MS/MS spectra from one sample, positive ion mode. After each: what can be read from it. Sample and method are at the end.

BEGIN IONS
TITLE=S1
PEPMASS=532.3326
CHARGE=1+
117.0548 100 C5H9O3+
182.1907 46 C12H24N+
89.0599 38 C4H9O2+
133.0861 31
161.0810 14 C7H13O4+
532.3346 13 precursor
103.0391 11 C4H7O3+
177.1123 9 C8H17O4+
177.0547 9 C10H9O3+
87.0444 7 C4H7O2+
487.2744 6 C21H43O12+ loss of C2H7N
178.0586 4
183.1939 3
164.0704 3
131.0706 3
249.1339 2
END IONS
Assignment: Composition C23H50NO12+; not identified further. Estimated probability 1.00. Observed at 4.8 min.

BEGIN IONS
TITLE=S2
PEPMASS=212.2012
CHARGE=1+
177.1639 100 C13H21+ loss of H2O + NH3
121.1013 47
212.2011 39 precursor
95.0856 29 C7H11+
107.0856 23 C8H11+
81.0701 14 C6H9+
137.1326 13 C10H17+ loss of C3H9NO
135.1169 12 C10H15+ loss of C3H11NO
109.1013 8 C8H13+
93.0700 6 C7H9+
83.0857 6 C6H11+
149.1326 6 C11H17+ loss of C2H9NO
113.0962 4
99.0805 3
97.1013 3
195.1744 2
END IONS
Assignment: Composition C13H26NO+; not identified further. Estimated probability 1.00. Observed at 4.9 min.

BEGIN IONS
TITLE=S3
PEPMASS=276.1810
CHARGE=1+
106.0864 100 C4H12NO2+
88.0759 67 C4H10NO+
276.1804 23 precursor
215.1282 20 C11H19O4+ loss of C2H7NO
258.1705 14 C13H24NO4+ loss of H2O
244.1548 9 C12H22NO4+ loss of CH4O
83.0858 7 C6H11+
226.1441 7 C12H20NO3+ loss of CH6O2
111.0806 5 C7H11O+
201.1125 4 C10H17O4+ loss of C3H9NO
139.0756 3
157.0863 2
112.0759 2
END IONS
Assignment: Ion C13H26NO5+, likely [M+H]+ of C13H25NO5; structure open. Estimated probability 1.00. Observed at 4.6 min.

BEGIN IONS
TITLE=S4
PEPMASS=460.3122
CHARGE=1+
89.0599 100 C4H9O2+
133.0861 66
117.0548 49 C5H9O3+
177.1125 17 C8H17O4+
87.0443 11 C4H7O2+
103.0755 9 C5H11O2+
147.1018 8 C7H15O3+
327.2019 6 C14H31O8+
161.0812 5 C7H13O4+
443.2933 5
191.1281 4 C9H19O4+
131.0705 4
101.0600 4
317.1126 3
107.0702 2
221.1379 2
END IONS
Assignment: Ion C20H46NO10+, likely [M+NH4]+ of C20H42O10; structure open. Estimated probability 0.97. Observed at 4.7 min.
Possible structures for C20H42O10 [M+NH4]+ (probability): CC(O)COC(C)COCCOCCOCCOCCOCCOCCOCCO (in silico), p=0.09; CC(CO)OCC(C)OCCOCCOCCOCCOCCOCCOCCO (in silico), p=0.06; not listed, p=0.85

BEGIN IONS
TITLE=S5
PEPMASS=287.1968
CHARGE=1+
287.1971 100 precursor
269.1864 23 C14H25N2O3+ loss of H2O
219.1502 11 C13H19N2O+ loss of CH8O3
251.1763 9 C14H23N2O2+ loss of 2 H2O
193.1221 8 C12H17O2+ loss of C2H10N2O2
210.1491 5 C12H20NO2+ loss of C2H7NO2
182.1543 4 C11H20NO+
125.0963 4 C8H13O+
191.1069 3 C12H15O2+ loss of C2H12N2O2
149.0962 3 C10H13O+
214.1804 3 C12H24NO2+ loss of C2H3NO2
175.1121 3 C12H15O+
242.1754 3 C13H24NO3+ loss of CH3NO
81.0701 3 C6H9+
237.1128 3
93.0700 3 C7H9+
177.0911 2 C11H13O2+
192.1384 2 C12H18NO+ loss of C2H9NO3
195.1018 2 C11H15O3+ loss of C3H12N2O
107.0856 2 C8H11+
135.0806 2 C9H11O+
133.1012 2
95.0493 2 C6H7O+
131.0857 2 C10H11+
147.1171 2 C11H15+
81.0450 2 C4H5N2+
81.0338 2 C5H5O+
219.1033 2
END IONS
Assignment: Ion formula probably C14H27N2O4+. Estimated probability 0.82. Observed at 5.0 min.

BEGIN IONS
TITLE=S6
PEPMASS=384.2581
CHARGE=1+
117.0548 100 C5H9O3+
161.0811 10 C7H13O4+
339.1652 5
103.0755 2
END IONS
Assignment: Ion C17H38NO8+, likely [M+NH4]+ of C17H34O8; structure open. Estimated probability 0.99. Observed at 4.7 min.

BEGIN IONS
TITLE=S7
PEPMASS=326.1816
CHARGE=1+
99.0442 100 C5H7O2+
117.0548 60 C5H9O3+
87.0442 19 C4H7O2+
131.0704 11 C6H11O3+
161.0811 4
277.1289 3
103.0391 3
295.1393 2
END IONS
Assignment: Ion C13H28NO8+, likely [M+NH4]+ of C13H24O8; structure open. Estimated probability 0.98. Observed at 4.9 min.
Possible structures for C13H24O8 [M+NH4]+ (probability): COC(=O)CCOCCOCCOCCOCCC(=O)O, p=0.26; COC(=O)CCOCCOCCOCCOCC(=O)OC, p=0.16; not listed, p=0.58

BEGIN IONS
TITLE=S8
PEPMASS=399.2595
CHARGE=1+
89.0599 100 C4H9O2+
99.0806 48 C6H11O+
133.0861 28
177.1124 17 C8H17O4+
103.0755 15 C5H11O2+
87.0443 15 C4H7O2+
81.0702 14 C6H9+
187.1331 13 C10H19O3+
195.1231 13 C8H19O5+
107.0705 9 C4H11O3+
117.0548 7 C5H9O3+
399.2611 7 precursor
147.1019 4 C7H15O3+
143.1069 4
83.0858 2
131.0703 2
115.0752 2
END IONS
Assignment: Ion C18H39O9+, likely [M+H]+ of C18H38O9; structure open. Estimated probability 0.96. Observed at 4.7 min.
Possible structures for C18H38O9 [M+H]+ (probability): CCC(CO)(COCCOCCOCCO)COCCOCCOCCO (in silico), p=0.08; CCC(COCCOCCO)(COCCOCCO)COCCOCCO, p=0.05; not listed, p=0.87

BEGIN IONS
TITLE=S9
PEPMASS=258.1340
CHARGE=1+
226.1077 100 C11H16NO4+ loss of CH4O
198.1126 42 C10H16NO3+ loss of C2H4O2
101.0599 17 C5H9O2+
130.0865 17 C6H12NO2+
129.0548 15 C6H9O3+
166.0861 14 C9H12NO2+ loss of C3H8O3
137.0599 9 C8H9O2+
109.0650 9 C7H9O+
184.1335 9 C10H18NO2+ loss of C2H2O3
184.0971 8 C9H14NO3+ loss of C3H6O2
90.0551 8 C3H8NO2+
138.0914 8 C8H12NO+
226.1570 7
81.0701 6 C6H9+
240.1583 5
100.0759 5 C5H10NO+
112.0760 4 C6H10NO+
93.0699 4 C7H9+
115.0391 4 C5H7O3+
163.0755 4
181.0863 3
208.1331 3
194.0802 3
223.0972 3
107.0856 3
191.1070 3
140.0706 3
241.1079 3
END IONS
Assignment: Composition C12H20NO5+; not identified further. Estimated probability 0.99. Observed at 5.0 min.

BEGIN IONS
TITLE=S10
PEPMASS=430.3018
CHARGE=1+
89.0599 100 C4H9O2+
133.0861 66
103.0755 18 C5H11O2+
147.1018 18 C7H15O3+
177.1124 10 C8H17O4+
413.2751 9 C19H41O9+ loss of NH3
191.1281 8 C9H19O4+
87.0442 8 C4H7O2+
117.0911 7 C6H13O2+
239.1493 7 C10H23O6+
101.0598 6 C5H9O2+
273.1236 4
205.1436 3
117.0549 3
131.0704 3
107.0704 3
297.1914 3
161.1174 2
355.2328 2
235.1543 2
214.2169 2
END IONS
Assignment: Ion C19H44NO9+, likely [M+NH4]+ of C19H40O9; structure open. Estimated probability 0.98. Observed at 4.9 min.

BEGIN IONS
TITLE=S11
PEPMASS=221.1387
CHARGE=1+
145.0861 100 C7H13O3+ loss of C3H8O2
87.0442 78 C4H7O2+
85.0650 10 C5H9O+
161.0962 7
121.0649 5 C8H9O+
147.0804 4
133.1014 4
161.0602 4
119.0856 4
203.1069 4
175.1118 4
203.0704 3
105.0699 3
221.1361 3 precursor
175.0754 3
133.0650 2
179.1064 2
189.0565 2
93.0700 2
147.1169 2
161.1325 2
END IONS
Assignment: Ion C10H21O5+, likely [M+H]+ of C10H20O5; structure open. Estimated probability 0.97. Observed at 4.7 min.

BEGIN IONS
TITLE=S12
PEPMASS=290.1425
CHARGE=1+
163.0756 100 C10H11O2+
135.0806 51 C9H11O+
195.1018 46 C11H15O3+ loss of C2H9NOS
121.0650 29 C8H9O+
273.1148 29
213.1124 27 C11H17O4+ loss of C2H7NS
181.0861 22 C10H13O3+
290.1409 21 precursor
117.0700 18 C9H9+
93.0701 13 C7H9+
107.0857 8 C8H11+
91.0543 7 C7H7+
255.1236 6
199.0968 6 C10H15O4+ loss of C3H9NS
107.0493 6 C7H7O+
115.0755 6 C6H11O2+
167.1070 5 C10H15O2+
213.0584 5 C10H13O3S+ loss of C3H11NO
153.0911 5 C9H13O2+
237.1129 5
223.0969 5
177.0912 5 C11H13O2+
119.0856 4
145.0651 4
79.0544 4
272.0933 4
209.1178 3
171.0477 3
END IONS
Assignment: Level 4: C13H24NO4S+. Observed at 5.0 min.

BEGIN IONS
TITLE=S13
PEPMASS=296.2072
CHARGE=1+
117.0912 100 C6H13O2+
117.0548 98 C5H9O3+
296.2088 81 precursor
251.1857 60 C12H27O5+ loss of CH3NO
190.0501 17
118.0581 16
175.1333 15 C9H19O3+
131.0706 15 C6H11O3+
278.1411 14
251.1500 11 C11H23O6+ loss of C2H7N
269.1597 9
264.1256 9
250.1435 8
278.1767 8
264.0874 7
89.0599 7 C4H9O2+
103.0755 7 C5H11O2+
278.1053 6
115.0756 6 C6H11O2+
236.1263 6
162.0547 6
101.0599 5 C5H9O2+
236.0905 5
218.1176 5
246.1121 5
232.1079 5
161.0815 5 C7H13O4+
233.1756 4 C12H25O4+ loss of CH5NO2
END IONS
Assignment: Ion C13H30NO6+, likely [M+NH4]+ of C13H26O6; structure open. Estimated probability 0.93. Observed at 4.6 min.

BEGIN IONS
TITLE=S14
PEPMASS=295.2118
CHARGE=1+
117.0548 100 C5H9O3+
103.0755 67 C5H11O2+
117.0911 17 C6H13O2+
99.0806 13 C6H11O+
161.1174 13 C8H17O3+
143.1069 10 C8H15O2+
81.0701 9 C6H9+
101.0600 9 C5H9O2+
189.0911 6
295.2074 6
203.1066 6
217.1221 6
231.1019 6
277.1086 5
175.0755 5
217.0859 5
161.0963 5 C11H13O+
231.1376 5
249.1117 4
277.1449 4
135.0654 4 C5H11O4+
235.0956 4
259.1332 4
175.1116 4
217.0499 4
103.0391 4
189.1274 4
102.0551 4
END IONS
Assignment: Ion C14H31O6+, likely [M+H]+ of C14H30O6; structure open. Estimated probability 0.94. Observed at 4.8 min.

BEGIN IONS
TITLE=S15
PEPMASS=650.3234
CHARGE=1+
117.0548 100 C5H9O3+
182.1907 79 C12H24N+
89.0599 35 C4H9O2+
133.0861 27
183.1941 16
161.0813 13 C7H13O4+
443.2492 12 C19H39O11+
177.1127 9 C8H17O4+
155.0343 7 C7H7O4+
87.0443 5 C4H7O2+
173.0454 4
100.1123 3
113.0235 3
85.0285 3
249.1340 3
END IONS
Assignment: Composition C26H52NO17+; not identified further. Estimated probability 0.95. Observed at 4.8 min.

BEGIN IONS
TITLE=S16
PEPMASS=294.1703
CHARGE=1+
102.0915 100 C5H12NO+
294.1706 97 precursor
84.0810 41 C5H10N+
149.0600 15 C9H9O2+
262.1443 11 C15H20NO3+ loss of CH4O
193.0862 11 C11H13O3+
276.1603 9 C16H22NO3+ loss of H2O
234.1490 6 C14H20NO2+ loss of C2H4O2
102.0552 5 C4H8NO2+
131.0493 4 C9H7O+
248.1645 4
276.1249 4
234.1129 4
276.1959 4
234.0763 3
262.1086 3
262.0716 3
147.0809 3
276.0890 3
115.0753 2
END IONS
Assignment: Composition C16H24NO4+; not identified further. Estimated probability 1.00. Observed at 4.8 min.

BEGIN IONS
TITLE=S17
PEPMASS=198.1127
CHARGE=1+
124.0759 100 C7H10NO+ loss of C3H6O2
198.1117 54 precursor
138.0914 31 C8H12NO+ loss of C2H4O2
166.0863 17 C9H12NO2+ loss of CH4O
110.0602 12 C6H8NO+ loss of C4H8O2
180.1117 11
136.1204 5
134.1047 4
96.0808 4 C6H10N+
91.0544 4 C7H7+
162.0996 4
108.0889 3
170.1176 3
93.0700 2
END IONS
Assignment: Composition C10H16NO3+; not identified further. Estimated probability 1.00. Observed at 4.9 min.

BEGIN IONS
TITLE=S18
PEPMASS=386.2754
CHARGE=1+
89.0599 100 C4H9O2+
147.1018 38 C7H15O3+
103.0755 37 C5H11O2+
133.0861 33
369.2491 17 C17H37O8+ loss of NH3
191.1281 11 C9H19O4+
101.0599 10 C5H9O2+
87.0443 8 C4H7O2+
205.1436 6 C10H21O4+
177.1126 6 C8H17O4+
117.0548 4 C5H9O3+
311.2068 4 C14H31O7+ loss of C3H9NO
161.1175 4
130.0863 3
253.1649 3
117.0912 3
131.0703 3
107.0706 2
209.1387 2
249.1700 2
85.0651 2
195.1236 2
145.0861 2
267.1803 2
83.0494 2
END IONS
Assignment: Ion C17H40NO8+, likely [M+NH4]+ of C17H36O8; structure open. Estimated probability 0.96. Observed at 4.7 min.

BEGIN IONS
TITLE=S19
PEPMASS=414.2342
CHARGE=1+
117.0549 100 C5H9O3+
182.1906 16 C12H24N+
89.0599 15 C4H9O2+
161.0813 12 C7H13O4+
133.0860 10
115.0757 9 C6H11O2+
131.0706 8 C6H11O3+
414.2330 5 precursor
87.0444 5 C4H7O2+
101.0599 4 C5H9O2+
214.2169 4
177.1128 3
113.0600 3
99.0442 3
127.0755 3
125.0602 3
103.0755 3
273.1257 3
379.1363 2
103.0392 2
END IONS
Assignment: Ion C17H36NO10+, likely [M+NH4]+ of C17H32O10; structure open. Estimated probability 0.92. Observed at 4.9 min.
Possible structures for C17H32O10 [M+NH4]+ (probability): CCOC(=O)COCCOCCOCCOCCOCCOCC(=O)OC (in silico), p=0.16; COC(=O)CCOCCOCCOCCOCCOCCOCCC(=O)O, p=0.03; not listed, p=0.81

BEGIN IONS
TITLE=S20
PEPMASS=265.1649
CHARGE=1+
131.0704 100 C6H11O3+
115.0755 74 C6H11O2+
89.0599 37 C4H9O2+
145.0862 33 C7H13O3+
133.0860 28
127.0755 19 C7H11O2+
87.0442 16 C4H7O2+
141.0912 15 C8H13O2+
91.0391 15 C3H7O3+
247.1340 12
233.1391 11 C11H21O5+ loss of CH4O
91.0543 11 C7H7+
117.0911 9 C6H13O2+
175.0755 9
149.0812 9 C6H13O4+
173.0962 8
219.1378 8
201.1276 7
205.1223 7
117.0548 7 C5H9O3+
159.1169 6
187.1117 6
173.1349 6
159.0808 6
145.1013 6 C11H13+
92.0576 5
205.0846 5
191.1064 5
END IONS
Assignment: Composition C12H25O6+; not identified further. Estimated probability 0.92. Observed at 4.9 min.

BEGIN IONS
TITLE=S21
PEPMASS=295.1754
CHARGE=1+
117.0548 100 C5H9O3+
117.0911 25 C6H13O2+
103.0755 15 C5H11O2+
89.0598 7 C4H9O2+
147.1017 4 C7H15O3+
131.0704 3
161.0812 3
END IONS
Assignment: Ion C13H27O7+, likely [M+H]+ of C13H26O7; structure open. Estimated probability 0.99. Observed at 5.0 min.
Possible structures for C13H26O7 [M+H]+ (probability): CCOCCOCCOCCOCCOCC(=O)OC, p=0.27; not listed, p=0.73

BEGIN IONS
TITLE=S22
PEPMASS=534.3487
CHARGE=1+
182.1907 100 C12H24N+
103.0755 36 C5H11O2+
89.0599 32 C4H9O2+
133.0862 23
147.1017 12 C7H15O3+
177.1125 8 C8H17O4+
100.1124 4
183.1942 4
87.0442 3
517.3210 3
117.0548 2
END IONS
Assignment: Composition C23H52NO12+; not identified further. Likely class: Organooxygen compounds. Estimated probability 0.99. Observed at 4.8 min.

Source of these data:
Source given for the study: environmental samples
Instrument: Q Exactive
Sample: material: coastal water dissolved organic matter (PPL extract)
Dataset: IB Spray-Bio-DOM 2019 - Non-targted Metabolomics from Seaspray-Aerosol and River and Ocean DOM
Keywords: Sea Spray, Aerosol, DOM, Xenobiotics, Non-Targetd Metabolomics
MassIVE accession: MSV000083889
